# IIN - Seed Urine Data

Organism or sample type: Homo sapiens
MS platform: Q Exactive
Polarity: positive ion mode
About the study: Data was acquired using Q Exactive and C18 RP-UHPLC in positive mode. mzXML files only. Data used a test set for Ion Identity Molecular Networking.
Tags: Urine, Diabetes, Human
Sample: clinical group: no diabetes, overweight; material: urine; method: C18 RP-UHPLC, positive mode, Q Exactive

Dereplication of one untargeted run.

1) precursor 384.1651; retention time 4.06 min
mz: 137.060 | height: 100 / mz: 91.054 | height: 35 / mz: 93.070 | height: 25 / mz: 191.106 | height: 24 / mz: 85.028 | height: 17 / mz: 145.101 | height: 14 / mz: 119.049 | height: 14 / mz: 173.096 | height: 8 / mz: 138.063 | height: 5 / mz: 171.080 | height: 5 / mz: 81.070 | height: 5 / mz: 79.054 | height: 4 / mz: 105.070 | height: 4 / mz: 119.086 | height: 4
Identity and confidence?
Ion C18H26NO8+, likely [M+NH4]+ of C18H22O8; structure open.
Fragment ions: m/z 191.106 C12H15O2+ | m/z 173.096 C12H13O+ | m/z 171.080 C12H11O+ | m/z 145.101 C11H13+ | m/z 137.060 C8H9O2+ | m/z 119.049 C8H7O+ | m/z 105.070 C8H9+ | m/z 93.070 C7H9+ | m/z 91.054 C7H7+ | m/z 85.028 C4H5O2+ | m/z 81.070 C6H9+ | m/z 79.054 C6H7+

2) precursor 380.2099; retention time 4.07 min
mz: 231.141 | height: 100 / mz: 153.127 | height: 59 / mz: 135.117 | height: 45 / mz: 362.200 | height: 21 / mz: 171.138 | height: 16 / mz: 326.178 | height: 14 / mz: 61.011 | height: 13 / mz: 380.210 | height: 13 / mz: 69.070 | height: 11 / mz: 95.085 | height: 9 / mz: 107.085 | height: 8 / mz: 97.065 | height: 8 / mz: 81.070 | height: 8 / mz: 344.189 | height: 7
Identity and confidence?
Ion formula probably C17H34NO6S+.
Fragment ions: m/z 380.210 C17H34NO6S+ precursor | m/z 362.200 C17H32NO5S+ loss of H2O | m/z 344.189 C17H30NO4S+ loss of 2 H2O | m/z 326.178 C17H28NO3S+ loss of 3 H2O | m/z 231.141 C12H23O2S+ | m/z 171.138 C10H19O2+ | m/z 153.127 C10H17O+ | m/z 135.117 C10H15+ | m/z 107.085 C8H11+ | m/z 97.065 C6H9O+ | m/z 95.085 C7H11+ | m/z 81.070 C6H9+ | m/z 69.070 C5H9+ | m/z 61.011 C2H5S+

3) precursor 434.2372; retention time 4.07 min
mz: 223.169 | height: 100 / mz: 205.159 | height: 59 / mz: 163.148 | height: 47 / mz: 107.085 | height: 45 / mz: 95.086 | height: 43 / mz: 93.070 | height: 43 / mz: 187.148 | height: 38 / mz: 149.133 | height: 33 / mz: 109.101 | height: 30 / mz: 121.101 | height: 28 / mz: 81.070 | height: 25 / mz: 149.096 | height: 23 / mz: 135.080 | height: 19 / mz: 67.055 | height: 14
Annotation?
Ion C20H36NO9+, likely [M+NH4]+ of C20H32O9; structure open.
Fragment ions: m/z 223.169 C14H23O2+ | m/z 205.159 C14H21O+ | m/z 187.148 C14H19+ | m/z 163.148 C12H19+ | m/z 149.133 C11H17+ | m/z 149.096 C10H13O+ | m/z 135.080 C9H11O+ | m/z 121.101 C9H13+ | m/z 109.101 C8H13+ | m/z 107.085 C8H11+ | m/z 95.086 C7H11+ | m/z 93.070 C7H9+ | m/z 81.070 C6H9+ | m/z 67.055 C5H7+

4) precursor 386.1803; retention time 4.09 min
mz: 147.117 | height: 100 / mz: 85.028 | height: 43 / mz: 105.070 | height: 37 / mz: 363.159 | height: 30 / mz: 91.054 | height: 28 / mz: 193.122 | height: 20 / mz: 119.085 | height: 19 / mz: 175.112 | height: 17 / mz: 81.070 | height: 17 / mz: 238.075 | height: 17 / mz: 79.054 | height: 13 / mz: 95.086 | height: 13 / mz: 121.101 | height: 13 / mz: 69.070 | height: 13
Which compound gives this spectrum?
Ion C18H28NO8+, likely [M+NH4]+ of C18H24O8; structure open. Class: Organooxygen compounds.
Fragment ions: m/z 193.122 C12H17O2+ | m/z 175.112 C12H15O+ | m/z 147.117 C11H15+ | m/z 121.101 C9H13+ | m/z 119.085 C9H11+ | m/z 105.070 C8H9+ | m/z 95.086 C7H11+ | m/z 91.054 C7H7+ | m/z 85.028 C4H5O2+ | m/z 81.070 C6H9+ | m/z 79.054 C6H7+ | m/z 69.070 C5H9+

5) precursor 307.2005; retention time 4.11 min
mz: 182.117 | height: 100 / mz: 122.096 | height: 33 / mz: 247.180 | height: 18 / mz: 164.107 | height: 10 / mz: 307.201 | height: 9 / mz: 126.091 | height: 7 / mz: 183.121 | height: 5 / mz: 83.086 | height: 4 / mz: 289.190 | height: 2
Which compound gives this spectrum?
Ion formula probably C17H27N2O3+.
Fragment ions: m/z 307.201 C17H27N2O3+ precursor | m/z 247.180 C15H23N2O+ loss of C2H4O2 | m/z 182.117 C10H16NO2+ | m/z 164.107 C10H14NO+ | m/z 126.091 C7H12NO+ | m/z 122.096 C8H12N+ | m/z 83.086 C6H11+

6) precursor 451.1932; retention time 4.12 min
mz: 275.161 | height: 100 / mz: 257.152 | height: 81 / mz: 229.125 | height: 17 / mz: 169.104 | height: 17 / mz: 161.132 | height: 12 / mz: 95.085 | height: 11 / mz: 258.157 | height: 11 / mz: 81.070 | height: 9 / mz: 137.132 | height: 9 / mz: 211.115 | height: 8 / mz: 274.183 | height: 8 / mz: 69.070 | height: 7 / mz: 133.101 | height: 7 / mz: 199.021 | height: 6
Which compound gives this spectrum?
Ion C21H32NaO9+, likely [M+Na]+ of C21H32O9; structure open.
Fragment ions: m/z 275.161 C15H24NaO3+ | m/z 257.152 C15H22NaO2+ | m/z 199.021 C6H8NaO6+ | m/z 161.132 C12H17+ | m/z 137.132 C10H17+ | m/z 133.101 C10H13+ | m/z 95.085 C7H11+ | m/z 81.070 C6H9+ | m/z 69.070 C5H9+

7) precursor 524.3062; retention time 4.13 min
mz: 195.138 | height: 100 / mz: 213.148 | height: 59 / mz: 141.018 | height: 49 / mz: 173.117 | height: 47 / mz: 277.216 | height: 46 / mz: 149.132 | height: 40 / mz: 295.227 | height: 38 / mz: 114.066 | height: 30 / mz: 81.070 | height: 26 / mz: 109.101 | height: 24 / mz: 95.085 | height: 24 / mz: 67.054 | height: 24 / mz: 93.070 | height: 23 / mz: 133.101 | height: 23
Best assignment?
Ion C24H46NO11+, likely [M+NH4]+ of C24H42O11; structure open. Class: Fatty Acyls.
Fragment ions: m/z 295.227 C18H31O3+ | m/z 277.216 C18H29O2+ | m/z 213.148 C12H21O3+ | m/z 195.138 C12H19O2+ | m/z 173.117 C9H17O3+ | m/z 149.132 C11H17+ | m/z 141.018 C6H5O4+ | m/z 133.101 C10H13+ | m/z 109.101 C8H13+ | m/z 95.085 C7H11+ | m/z 93.070 C7H9+ | m/z 81.070 C6H9+ | m/z 67.054 C5H7+

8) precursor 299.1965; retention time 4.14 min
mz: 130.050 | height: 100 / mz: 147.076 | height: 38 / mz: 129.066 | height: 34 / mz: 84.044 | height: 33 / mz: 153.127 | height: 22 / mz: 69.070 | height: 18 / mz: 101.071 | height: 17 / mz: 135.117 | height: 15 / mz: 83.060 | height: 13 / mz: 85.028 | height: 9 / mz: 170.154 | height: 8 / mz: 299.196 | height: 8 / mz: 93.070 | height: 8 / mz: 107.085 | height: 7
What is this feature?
Ion formula C15H27N2O4+; adduct and structure open. Class: Carboxylic acids and derivatives.
Fragment ions: m/z 299.196 C15H27N2O4+ precursor | m/z 170.154 C10H20NO+ | m/z 153.127 C10H17O+ | m/z 147.076 C5H11N2O3+ | m/z 135.117 C10H15+ | m/z 130.050 C5H8NO3+ | m/z 129.066 C5H9N2O2+ | m/z 107.085 C8H11+ | m/z 101.071 C4H9N2O+ | m/z 93.070 C7H9+ | m/z 85.028 C4H5O2+ | m/z 84.044 C4H6NO+ | m/z 83.060 C4H7N2+ | m/z 69.070 C5H9+

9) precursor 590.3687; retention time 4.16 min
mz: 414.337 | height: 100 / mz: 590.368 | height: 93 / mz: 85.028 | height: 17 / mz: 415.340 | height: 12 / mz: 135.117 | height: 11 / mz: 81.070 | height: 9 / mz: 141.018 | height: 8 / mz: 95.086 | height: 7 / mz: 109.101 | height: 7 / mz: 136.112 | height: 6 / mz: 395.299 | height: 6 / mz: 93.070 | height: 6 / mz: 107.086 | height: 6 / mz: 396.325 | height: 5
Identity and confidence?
Ion C33H52NO8+, likely [M+H]+ of C33H51NO8; structure open. Class: Steroids and steroid derivatives.
Fragment ions: m/z 590.368 C33H52NO8+ precursor | m/z 414.337 C27H44NO2+ | m/z 396.325 C27H42NO+ | m/z 395.299 C20H43O7+ | m/z 141.018 C6H5O4+ | m/z 136.112 C9H14N+ | m/z 135.117 C10H15+ | m/z 109.101 C8H13+ | m/z 107.086 C8H11+ | m/z 95.086 C7H11+ | m/z 93.070 C7H9+ | m/z 85.028 C4H5O2+ | m/z 81.070 C6H9+

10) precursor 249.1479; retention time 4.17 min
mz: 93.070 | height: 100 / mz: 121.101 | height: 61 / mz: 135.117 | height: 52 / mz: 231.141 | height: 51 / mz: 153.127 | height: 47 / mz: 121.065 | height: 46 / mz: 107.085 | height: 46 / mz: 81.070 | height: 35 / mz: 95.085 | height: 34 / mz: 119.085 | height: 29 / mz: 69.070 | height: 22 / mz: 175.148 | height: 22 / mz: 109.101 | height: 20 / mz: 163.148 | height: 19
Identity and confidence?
Ion C15H21O3+, likely [M+H]+ of C15H20O3; structure open.
Fragment ions: m/z 175.148 C13H19+ loss of C2H2O3 | m/z 163.148 C12H19+ loss of C3H2O3 | m/z 153.127 C10H17O+ loss of C5H4O2 | m/z 135.117 C10H15+ | m/z 121.101 C9H13+ | m/z 121.065 C8H9O+ | m/z 119.085 C9H11+ | m/z 109.101 C8H13+ | m/z 107.085 C8H11+ | m/z 95.085 C7H11+ | m/z 93.070 C7H9+ | m/z 81.070 C6H9+ | m/z 69.070 C5H9+

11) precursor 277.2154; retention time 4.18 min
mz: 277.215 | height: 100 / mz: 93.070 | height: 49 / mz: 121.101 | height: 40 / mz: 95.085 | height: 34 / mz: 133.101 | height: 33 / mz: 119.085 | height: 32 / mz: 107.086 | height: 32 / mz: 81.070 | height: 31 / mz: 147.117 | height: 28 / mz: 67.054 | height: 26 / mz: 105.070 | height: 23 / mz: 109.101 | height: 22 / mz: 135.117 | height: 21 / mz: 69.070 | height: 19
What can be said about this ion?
Ion formula C18H29O2+; adduct and structure open. Class: Fatty Acyls.
Fragment ions: m/z 277.215 C18H29O2+ precursor | m/z 147.117 C11H15+ | m/z 135.117 C10H15+ | m/z 133.101 C10H13+ | m/z 121.101 C9H13+ | m/z 119.085 C9H11+ | m/z 109.101 C8H13+ | m/z 107.086 C8H11+ | m/z 105.070 C8H9+ | m/z 95.085 C7H11+ | m/z 93.070 C7H9+ | m/z 81.070 C6H9+ | m/z 69.070 C5H9+ | m/z 67.054 C5H7+

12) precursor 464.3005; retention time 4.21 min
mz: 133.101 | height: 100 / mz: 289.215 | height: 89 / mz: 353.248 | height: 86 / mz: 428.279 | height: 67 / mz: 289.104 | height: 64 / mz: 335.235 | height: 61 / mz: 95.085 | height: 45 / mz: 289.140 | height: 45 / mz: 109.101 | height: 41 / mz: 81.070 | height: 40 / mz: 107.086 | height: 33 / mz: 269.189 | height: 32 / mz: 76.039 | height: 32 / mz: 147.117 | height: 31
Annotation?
Ion formula C26H42NO6+; adduct and structure open. Class: Steroids and steroid derivatives.
Fragment ions: m/z 428.279 C26H38NO4+ loss of 2 H2O | m/z 353.248 C24H33O2+ | m/z 335.235 C24H31O+ | m/z 289.215 C19H29O2+ | m/z 269.189 C19H25O+ | m/z 147.117 C11H15+ | m/z 133.101 C10H13+ | m/z 109.101 C8H13+ | m/z 107.086 C8H11+ | m/z 95.085 C7H11+ | m/z 81.070 C6H9+ | m/z 76.039 C2H6NO2+

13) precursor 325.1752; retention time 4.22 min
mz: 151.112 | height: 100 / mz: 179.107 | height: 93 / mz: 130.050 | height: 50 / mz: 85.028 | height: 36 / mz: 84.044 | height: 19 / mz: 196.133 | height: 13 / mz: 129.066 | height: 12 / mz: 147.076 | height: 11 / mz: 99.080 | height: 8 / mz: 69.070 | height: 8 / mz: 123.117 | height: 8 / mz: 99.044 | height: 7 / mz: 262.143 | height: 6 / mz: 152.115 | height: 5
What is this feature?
Ion C16H25N2O5+, likely [M+H]+ of C16H24N2O5; structure open. Class: Carboxylic acids and derivatives.
Fragment ions: m/z 262.143 C15H20NO3+ loss of CH5NO2 | m/z 196.133 C11H18NO2+ | m/z 179.107 C11H15O2+ | m/z 151.112 C10H15O+ | m/z 147.076 C5H11N2O3+ | m/z 130.050 C5H8NO3+ | m/z 129.066 C5H9N2O2+ | m/z 123.117 C9H15+ | m/z 99.080 C6H11O+ | m/z 99.044 C5H7O2+ | m/z 85.028 C4H5O2+ | m/z 84.044 C4H6NO+ | m/z 69.070 C5H9+

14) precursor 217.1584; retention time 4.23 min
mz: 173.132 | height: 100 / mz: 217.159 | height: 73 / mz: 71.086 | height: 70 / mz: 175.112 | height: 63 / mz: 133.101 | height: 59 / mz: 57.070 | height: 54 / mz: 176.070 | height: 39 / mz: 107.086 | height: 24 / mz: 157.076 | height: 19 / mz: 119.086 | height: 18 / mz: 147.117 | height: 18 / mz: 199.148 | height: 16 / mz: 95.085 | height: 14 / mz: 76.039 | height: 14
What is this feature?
Ion formula C15H21O+; adduct and structure open.
Fragment ions: m/z 217.159 C15H21O+ precursor | m/z 199.148 C15H19+ loss of H2O | m/z 175.112 C12H15O+ loss of C3H6 | m/z 173.132 C13H17+ loss of C2H4O | m/z 147.117 C11H15+ loss of C4H6O | m/z 133.101 C10H13+ loss of C5H8O | m/z 119.086 C9H11+ loss of C6H10O | m/z 107.086 C8H11+ | m/z 95.085 C7H11+ | m/z 71.086 C5H11+ | m/z 57.070 C4H9+

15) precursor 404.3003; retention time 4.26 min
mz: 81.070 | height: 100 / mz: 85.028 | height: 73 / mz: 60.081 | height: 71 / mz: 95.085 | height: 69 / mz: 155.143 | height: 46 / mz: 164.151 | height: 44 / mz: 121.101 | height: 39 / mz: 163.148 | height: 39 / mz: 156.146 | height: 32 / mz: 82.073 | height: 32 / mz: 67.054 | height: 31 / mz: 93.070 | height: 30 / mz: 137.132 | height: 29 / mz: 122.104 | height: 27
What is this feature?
Level 3: CAR 14:0;O2 | C21H41NO6 | [M+H]+. Only the carbons, unsaturation and extra oxygens of the chain are known.
Fragment ions: m/z 163.148 C12H19+ | m/z 155.143 C10H19O+ | m/z 137.132 C10H17+ | m/z 121.101 C9H13+ | m/z 95.085 C7H11+ | m/z 93.070 C7H9+ | m/z 85.028 C4H5O2+ | m/z 81.070 C6H9+ | m/z 67.054 C5H7+ | m/z 60.081 C3H10N+

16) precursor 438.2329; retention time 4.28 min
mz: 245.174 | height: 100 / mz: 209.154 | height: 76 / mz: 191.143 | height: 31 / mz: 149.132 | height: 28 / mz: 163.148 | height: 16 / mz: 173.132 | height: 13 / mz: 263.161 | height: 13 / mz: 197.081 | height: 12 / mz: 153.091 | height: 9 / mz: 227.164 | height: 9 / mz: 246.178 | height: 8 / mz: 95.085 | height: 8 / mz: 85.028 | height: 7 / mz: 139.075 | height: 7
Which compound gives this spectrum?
Ion C19H36NO10+, likely [M+NH4]+ of C19H32O10; structure open.
Fragment ions: m/z 245.174 C13H25O4+ | m/z 227.164 C13H23O3+ | m/z 209.154 C13H21O2+ | m/z 197.081 C10H13O4+ | m/z 191.143 C13H19O+ | m/z 173.132 C13H17+ | m/z 163.148 C12H19+ | m/z 153.091 C9H13O2+ | m/z 149.132 C11H17+ | m/z 139.075 C8H11O2+ | m/z 95.085 C7H11+ | m/z 85.028 C4H5O2+

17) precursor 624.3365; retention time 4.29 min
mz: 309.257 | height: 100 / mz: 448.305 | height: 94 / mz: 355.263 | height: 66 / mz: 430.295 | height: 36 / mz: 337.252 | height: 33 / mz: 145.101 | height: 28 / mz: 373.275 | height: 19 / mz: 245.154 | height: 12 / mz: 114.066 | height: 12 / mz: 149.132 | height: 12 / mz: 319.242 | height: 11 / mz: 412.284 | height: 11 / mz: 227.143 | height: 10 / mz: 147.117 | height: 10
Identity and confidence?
Ion C32H50NO11+, likely [M+H]+ of C32H49NO11; structure open. Class: Steroids and steroid derivatives.
Fragment ions: m/z 448.305 C26H42NO5+ | m/z 430.295 C26H40NO4+ | m/z 412.284 C26H38NO3+ | m/z 373.275 C24H37O3+ | m/z 355.263 C24H35O2+ | m/z 337.252 C24H33O+ | m/z 319.242 C24H31+ | m/z 309.257 C23H33+ | m/z 245.154 C16H21O2+ | m/z 227.143 C16H19O+ | m/z 149.132 C11H17+ | m/z 147.117 C11H15+ | m/z 145.101 C11H13+

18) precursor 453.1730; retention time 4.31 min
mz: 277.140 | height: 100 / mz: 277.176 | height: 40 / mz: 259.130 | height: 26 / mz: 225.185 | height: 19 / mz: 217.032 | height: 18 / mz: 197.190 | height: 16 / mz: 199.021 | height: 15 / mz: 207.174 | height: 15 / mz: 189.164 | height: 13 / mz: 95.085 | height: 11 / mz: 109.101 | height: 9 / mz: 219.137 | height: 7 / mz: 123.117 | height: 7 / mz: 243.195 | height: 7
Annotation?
Ion C20H30NaO10+, likely [M+Na]+ of C20H30O10; structure open.
Fragment ions: m/z 277.176 C15H26NaO3+ | m/z 277.140 C14H22NaO4+ | m/z 259.130 C14H20NaO3+ | m/z 243.195 C14H27O3+ | m/z 225.185 C14H25O2+ | m/z 219.137 C14H19O2+ | m/z 217.032 C6H10NaO7+ | m/z 207.174 C14H23O+ | m/z 199.021 C6H8NaO6+ | m/z 197.190 C13H25O+ | m/z 189.164 C14H21+ | m/z 123.117 C9H15+ | m/z 109.101 C8H13+ | m/z 95.085 C7H11+

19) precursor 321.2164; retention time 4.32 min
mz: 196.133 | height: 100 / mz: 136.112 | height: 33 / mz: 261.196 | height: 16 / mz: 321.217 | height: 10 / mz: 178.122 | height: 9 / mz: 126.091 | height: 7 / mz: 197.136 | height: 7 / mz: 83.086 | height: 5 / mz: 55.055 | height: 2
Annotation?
Ion formula probably C18H29N2O3+.
Fragment ions: m/z 321.217 C18H29N2O3+ precursor | m/z 261.196 C16H25N2O+ loss of C2H4O2 | m/z 196.133 C11H18NO2+ | m/z 178.122 C11H16NO+ | m/z 136.112 C9H14N+ | m/z 126.091 C7H12NO+ | m/z 83.086 C6H11+

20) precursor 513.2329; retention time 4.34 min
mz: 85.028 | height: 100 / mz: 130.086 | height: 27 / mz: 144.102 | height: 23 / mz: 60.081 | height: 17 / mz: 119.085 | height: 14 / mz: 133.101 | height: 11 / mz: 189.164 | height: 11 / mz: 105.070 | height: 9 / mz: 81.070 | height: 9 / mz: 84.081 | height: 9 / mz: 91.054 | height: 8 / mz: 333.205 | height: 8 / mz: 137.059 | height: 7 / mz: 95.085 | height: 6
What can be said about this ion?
Ion formula C25H37O11+; adduct and structure open. Another ion of the same compound would help confirm this.
Fragment ions: m/z 333.205 C20H29O4+ | m/z 189.164 C14H21+ | m/z 137.059 C8H9O2+ | m/z 133.101 C10H13+ | m/z 119.085 C9H11+ | m/z 105.070 C8H9+ | m/z 95.085 C7H11+ | m/z 91.054 C7H7+ | m/z 85.028 C4H5O2+ | m/z 81.070 C6H9+

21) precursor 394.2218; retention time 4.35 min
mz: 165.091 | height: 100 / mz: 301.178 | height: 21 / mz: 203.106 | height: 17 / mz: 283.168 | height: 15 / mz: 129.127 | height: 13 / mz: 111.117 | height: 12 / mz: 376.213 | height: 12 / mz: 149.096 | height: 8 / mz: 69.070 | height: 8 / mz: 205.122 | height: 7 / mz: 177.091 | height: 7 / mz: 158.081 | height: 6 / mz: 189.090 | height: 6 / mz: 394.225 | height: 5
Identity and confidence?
Ion C21H32NO6+, likely [M+H]+ of C21H31NO6; structure open.
Fragment ions: m/z 394.225 C21H32NO6+ precursor | m/z 376.213 C21H30NO5+ loss of H2O | m/z 301.178 C19H25O3+ loss of C2H7NO3 | m/z 283.168 C19H23O2+ | m/z 205.122 C13H17O2+ | m/z 203.106 C13H15O2+ | m/z 189.090 C12H13O2+ | m/z 177.091 C11H13O2+ | m/z 165.091 C10H13O2+ | m/z 158.081 C7H12NO3+ | m/z 149.096 C10H13O+ | m/z 129.127 C8H17O+ | m/z 111.117 C8H15+ | m/z 69.070 C5H9+

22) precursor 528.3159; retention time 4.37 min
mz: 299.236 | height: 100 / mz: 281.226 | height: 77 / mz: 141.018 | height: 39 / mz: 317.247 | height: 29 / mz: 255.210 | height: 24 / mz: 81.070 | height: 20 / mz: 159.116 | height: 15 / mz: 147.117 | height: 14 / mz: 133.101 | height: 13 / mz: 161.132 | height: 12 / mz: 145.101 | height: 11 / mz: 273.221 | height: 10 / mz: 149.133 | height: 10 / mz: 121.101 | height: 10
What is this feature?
Ion C27H46NO9+, likely [M+NH4]+ of C27H42O9; structure open. Class: Steroids and steroid derivatives.
Fragment ions: m/z 317.247 C21H33O2+ | m/z 299.236 C21H31O+ | m/z 281.226 C21H29+ | m/z 273.221 C19H29O+ | m/z 255.210 C19H27+ | m/z 161.132 C12H17+ | m/z 159.116 C12H15+ | m/z 149.133 C11H17+ | m/z 147.117 C11H15+ | m/z 145.101 C11H13+ | m/z 141.018 C6H5O4+ | m/z 133.101 C10H13+ | m/z 121.101 C9H13+ | m/z 81.070 C6H9+

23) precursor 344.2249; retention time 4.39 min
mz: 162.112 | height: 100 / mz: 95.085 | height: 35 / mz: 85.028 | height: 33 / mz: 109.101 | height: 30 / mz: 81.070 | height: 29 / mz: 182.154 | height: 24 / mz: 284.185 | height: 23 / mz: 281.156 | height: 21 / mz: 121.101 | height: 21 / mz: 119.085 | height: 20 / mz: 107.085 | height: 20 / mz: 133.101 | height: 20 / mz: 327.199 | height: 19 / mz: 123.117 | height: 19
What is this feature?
Ion formula probably C18H34NO3S+.
Structure candidates for C18H30O3S [M+NH4]+, most likely first: 0.07 Dodecylbenzenesulfonic acid, CCCCCCCCCCCCc1ccc(S(=O)(=O)O)cc1 | 0.04 2-dodecylbenzenesulfonic acid, CCCCCCCCCCCCc1ccccc1S(=O)(=O)O | 0.89 other
Fragment ions: m/z 327.199 C18H31O3S+ loss of NH3 | m/z 281.156 C16H25O2S+ loss of C2H9NO | m/z 182.154 C11H20NO+ | m/z 162.112 C7H16NO3+ | m/z 133.101 C10H13+ | m/z 123.117 C9H15+ | m/z 121.101 C9H13+ | m/z 119.085 C9H11+ | m/z 109.101 C8H13+ | m/z 107.085 C8H11+ | m/z 95.085 C7H11+ | m/z 85.028 C4H5O2+ | m/z 81.070 C6H9+

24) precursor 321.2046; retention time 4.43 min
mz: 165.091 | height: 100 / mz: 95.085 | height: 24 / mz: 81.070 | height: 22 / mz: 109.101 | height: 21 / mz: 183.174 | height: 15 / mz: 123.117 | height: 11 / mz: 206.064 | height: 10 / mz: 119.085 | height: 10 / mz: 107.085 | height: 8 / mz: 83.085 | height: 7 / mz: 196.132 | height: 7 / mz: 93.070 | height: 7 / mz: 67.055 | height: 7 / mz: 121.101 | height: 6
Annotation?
Ion C19H29O4+, likely [M+H]+ of C19H28O4; structure open. Class: Benzopyrans.
Structure candidates for C19H28O4 [M+H]+, most likely first: 0.30 5'-Carboxy-alpha-chromanol, Cc1c(C)c2c(c(C)c1O)CCC(C)(CCCC(C)C(=O)O)O2 | 0.07 Cc1c(C)c2c(c(C)c1O)CCC(C)(CCC(=O)OC(C)C)O2 | 0.04 CCCCCCC1(C(=O)O)CCc2c(C)c(O)c(C)c(C)c2O1 | 0.59 other
Fragment ions: m/z 183.174 C12H23O+ | m/z 165.091 C10H13O2+ | m/z 123.117 C9H15+ | m/z 121.101 C9H13+ | m/z 119.085 C9H11+ | m/z 109.101 C8H13+ | m/z 107.085 C8H11+ | m/z 95.085 C7H11+ | m/z 93.070 C7H9+ | m/z 83.085 C6H11+ | m/z 81.070 C6H9+ | m/z 67.055 C5H7+

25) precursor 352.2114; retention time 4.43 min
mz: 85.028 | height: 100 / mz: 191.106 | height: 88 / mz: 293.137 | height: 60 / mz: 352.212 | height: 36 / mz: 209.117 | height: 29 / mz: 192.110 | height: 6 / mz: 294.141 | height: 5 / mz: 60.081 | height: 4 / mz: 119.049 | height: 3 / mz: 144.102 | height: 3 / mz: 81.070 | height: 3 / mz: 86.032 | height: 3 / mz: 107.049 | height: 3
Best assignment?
Ion formula C19H30NO5+; adduct and structure open.
Fragment ions: m/z 352.212 C19H30NO5+ precursor | m/z 293.137 C16H21O5+ loss of C3H9N | m/z 209.117 C12H17O3+ | m/z 191.106 C12H15O2+ | m/z 85.028 C4H5O2+

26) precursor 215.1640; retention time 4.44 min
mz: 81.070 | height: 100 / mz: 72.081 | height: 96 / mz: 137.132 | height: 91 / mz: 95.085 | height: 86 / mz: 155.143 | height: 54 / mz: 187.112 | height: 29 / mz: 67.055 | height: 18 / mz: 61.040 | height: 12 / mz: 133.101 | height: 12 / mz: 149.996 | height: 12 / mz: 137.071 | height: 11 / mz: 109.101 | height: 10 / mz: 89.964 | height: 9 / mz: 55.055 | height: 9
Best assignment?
Ion C12H23O3+, likely [M+H]+ of C12H22O3; structure open.
Structure candidates for C12H22O3 [M+H]+, most likely first: 0.10 CCCCCCC1CC(OC(C)=O)CO1 | 0.90 other
Fragment ions: m/z 155.143 C10H19O+ loss of C2H4O2 | m/z 137.132 C10H17+ loss of C2H6O3 | m/z 133.101 C10H13+ loss of C2H10O3 | m/z 109.101 C8H13+ | m/z 95.085 C7H11+ | m/z 81.070 C6H9+ | m/z 67.055 C5H7+ | m/z 55.055 C4H7+

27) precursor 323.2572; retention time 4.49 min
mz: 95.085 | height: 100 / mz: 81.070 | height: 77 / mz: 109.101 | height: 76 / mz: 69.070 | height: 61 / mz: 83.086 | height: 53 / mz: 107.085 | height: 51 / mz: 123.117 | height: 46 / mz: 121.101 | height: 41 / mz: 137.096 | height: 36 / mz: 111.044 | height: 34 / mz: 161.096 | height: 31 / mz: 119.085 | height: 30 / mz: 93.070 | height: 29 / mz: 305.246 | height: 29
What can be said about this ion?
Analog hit: FA 20:4 | [M+H]+ | delta +18.0106 | +H2O. Ion formula C20H35O3+. Probably water added: a hydrated form, or a less dehydrated ion of the same compound; the site is not known. Treat the relationship as a lead only.
Fragment ions: m/z 305.246 C20H33O2+ loss of H2O | m/z 161.096 C11H13O+ | m/z 137.096 C9H13O+ | m/z 123.117 C9H15+ | m/z 121.101 C9H13+ | m/z 119.085 C9H11+ | m/z 109.101 C8H13+ | m/z 107.085 C8H11+ | m/z 95.085 C7H11+ | m/z 93.070 C7H9+ | m/z 83.086 C6H11+ | m/z 81.070 C6H9+ | m/z 69.070 C5H9+

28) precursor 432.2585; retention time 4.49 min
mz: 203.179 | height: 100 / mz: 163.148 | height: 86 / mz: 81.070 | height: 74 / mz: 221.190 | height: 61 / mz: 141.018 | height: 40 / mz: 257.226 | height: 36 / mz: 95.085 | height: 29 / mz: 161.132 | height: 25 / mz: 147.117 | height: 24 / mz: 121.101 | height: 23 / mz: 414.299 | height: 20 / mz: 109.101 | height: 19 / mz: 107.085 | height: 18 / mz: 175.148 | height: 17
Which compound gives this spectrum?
Ion C21H38NO8+, likely [M+NH4]+ of C21H34O8; structure open.
Fragment ions: m/z 257.226 C19H29+ | m/z 221.190 C15H25O+ | m/z 203.179 C15H23+ | m/z 175.148 C13H19+ | m/z 163.148 C12H19+ | m/z 161.132 C12H17+ | m/z 147.117 C11H15+ | m/z 141.018 C6H5O4+ | m/z 121.101 C9H13+ | m/z 109.101 C8H13+ | m/z 107.085 C8H11+ | m/z 95.085 C7H11+ | m/z 81.070 C6H9+

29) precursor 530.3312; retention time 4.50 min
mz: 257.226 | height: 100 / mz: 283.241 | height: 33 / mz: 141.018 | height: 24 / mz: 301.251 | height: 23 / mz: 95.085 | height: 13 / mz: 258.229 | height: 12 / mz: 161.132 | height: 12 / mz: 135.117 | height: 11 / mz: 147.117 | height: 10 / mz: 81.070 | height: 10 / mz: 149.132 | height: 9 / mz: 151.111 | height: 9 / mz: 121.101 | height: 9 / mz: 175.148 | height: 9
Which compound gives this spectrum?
Ion C27H48NO9+, likely [M+NH4]+ of C27H44O9; structure open. Class: Steroids and steroid derivatives.
Structure candidates for C27H44O9 [M+NH4]+, most likely first: 0.36 Pregnanetriol 3a-O-b-glucuronide, CC(O)C1(O)CCC2C3CCC4CC(OC5OC(C(=O)O)C(O)C(O)C5O)CCC4(C)C3CCC21C | 0.07 CC(O)C1CCC2C3CC(OC4OC(C(=O)O)C(O)C(O)C4O)C4CC(O)CCC4(C)C3CCC12C | 0.06 CC(O)C1CCC2C3CC(O)C4CC(OC5OC(C(=O)O)C(O)C(O)C5O)CCC4(C)C3CCC12C | 0.04 CC12CCC(O)CC1CCC1C2CCC2(C)C(C(CO)OC3OC(C(=O)O)C(O)C(O)C3O)CCC12 | 0.47 other
Fragment ions: m/z 301.251 C21H33O+ | m/z 283.241 C21H31+ | m/z 257.226 C19H29+ | m/z 175.148 C13H19+ | m/z 161.132 C12H17+ | m/z 151.111 C10H15O+ | m/z 149.132 C11H17+ | m/z 147.117 C11H15+ | m/z 141.018 C6H5O4+ | m/z 135.117 C10H15+ | m/z 121.101 C9H13+ | m/z 95.085 C7H11+ | m/z 81.070 C6H9+

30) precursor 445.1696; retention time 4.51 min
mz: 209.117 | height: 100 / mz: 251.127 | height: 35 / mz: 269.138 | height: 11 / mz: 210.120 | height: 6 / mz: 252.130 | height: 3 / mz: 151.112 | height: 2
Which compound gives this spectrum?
Ion C20H29O11+, likely [M+H]+ of C20H28O11; structure open.
Structure candidates for C20H28O11 [M+H]+, most likely first: 0.11 CCCCCc1oc(CCC(=O)OC2OC(C(=O)O)C(O)C(O)C2O)c(C(=O)O)c1C (in silico) | 0.89 other
Fragment ions: m/z 269.138 C14H21O5+ | m/z 251.127 C14H19O4+ | m/z 209.117 C12H17O3+

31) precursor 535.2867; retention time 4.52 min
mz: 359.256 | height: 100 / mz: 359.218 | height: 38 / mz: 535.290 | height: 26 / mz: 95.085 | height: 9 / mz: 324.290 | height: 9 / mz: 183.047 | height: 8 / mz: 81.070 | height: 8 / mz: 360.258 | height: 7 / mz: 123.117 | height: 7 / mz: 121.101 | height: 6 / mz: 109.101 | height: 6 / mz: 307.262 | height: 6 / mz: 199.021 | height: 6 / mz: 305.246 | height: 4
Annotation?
Ion C27H44NaO9+, likely [M+Na]+ of C27H44O9; structure open.
Fragment ions: m/z 535.290 C27H44NaO9+ precursor | m/z 359.256 C21H36NaO3+ | m/z 359.218 C20H32NaO4+ | m/z 199.021 C6H8NaO6+ | m/z 123.117 C9H15+ | m/z 121.101 C9H13+ | m/z 109.101 C8H13+ | m/z 95.085 C7H11+ | m/z 81.070 C6H9+

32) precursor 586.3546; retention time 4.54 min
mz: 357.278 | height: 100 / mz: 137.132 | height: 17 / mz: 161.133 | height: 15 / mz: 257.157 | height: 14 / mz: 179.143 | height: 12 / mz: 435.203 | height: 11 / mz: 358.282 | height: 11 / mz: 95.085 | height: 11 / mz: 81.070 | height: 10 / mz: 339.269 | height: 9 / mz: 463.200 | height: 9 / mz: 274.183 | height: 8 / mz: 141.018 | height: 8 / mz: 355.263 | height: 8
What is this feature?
Ion C30H52NO10+, likely [M+NH4]+ of C30H48O10; structure open. Class: Steroids and steroid derivatives.
Structure candidates for C30H48O10 [M+NH4]+, most likely first: 0.14 CC(CCC(=O)O)C1CCC2C3C(O)CC4CC(OC5OC(C(=O)O)C(O)C(O)C5O)CCC4(C)C3CCC12C | 0.11 chenodeoxycholoyl-24-O-(beta-glucuronate), CC(CCC(=O)OC1OC(C(=O)O)C(O)C(O)C1O)C1CCC2C3C(O)CC4CC(O)CCC4(C)C3CCC12C | 0.06 hyodeoxycholate 6-O-(beta-glucuronate), CC(CCC(=O)O)C1CCC2C3CC(OC4OC(C(=O)O)C(O)C(O)C4O)C4CC(O)CCC4(C)C3CCC12C | 0.05 deoxycholic acid 3-glucuronide, CC(CCC(=O)O)C1CCC2C3CCC4CC(OC5OC(C(=O)O)C(O)C(O)C5O)CCC4(C)C3CC(O)C12C | 0.64 other
Fragment ions: m/z 357.278 C24H37O2+ | m/z 179.143 C12H19O+ | m/z 161.133 C12H17+ | m/z 141.018 C6H5O4+ | m/z 137.132 C10H17+ | m/z 95.085 C7H11+ | m/z 81.070 C6H9+

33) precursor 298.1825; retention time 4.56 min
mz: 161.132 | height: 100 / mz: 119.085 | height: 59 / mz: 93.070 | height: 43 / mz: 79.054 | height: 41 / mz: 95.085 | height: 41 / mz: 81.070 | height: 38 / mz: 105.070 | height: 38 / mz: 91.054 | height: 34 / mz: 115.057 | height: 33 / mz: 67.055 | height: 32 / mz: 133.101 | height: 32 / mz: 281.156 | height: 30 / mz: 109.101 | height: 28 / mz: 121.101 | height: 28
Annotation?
Precursor ion composition C16H28NO2S+; no structure assigned.
Fragment ions: m/z 281.156 C16H25O2S+ loss of NH3 | m/z 161.132 C12H17+ | m/z 133.101 C10H13+ | m/z 121.101 C9H13+ | m/z 119.085 C9H11+ | m/z 115.057 C6H11S+ | m/z 109.101 C8H13+ | m/z 105.070 C8H9+ | m/z 95.085 C7H11+ | m/z 93.070 C7H9+ | m/z 91.054 C7H7+ | m/z 81.070 C6H9+ | m/z 79.054 C6H7+ | m/z 67.055 C5H7+
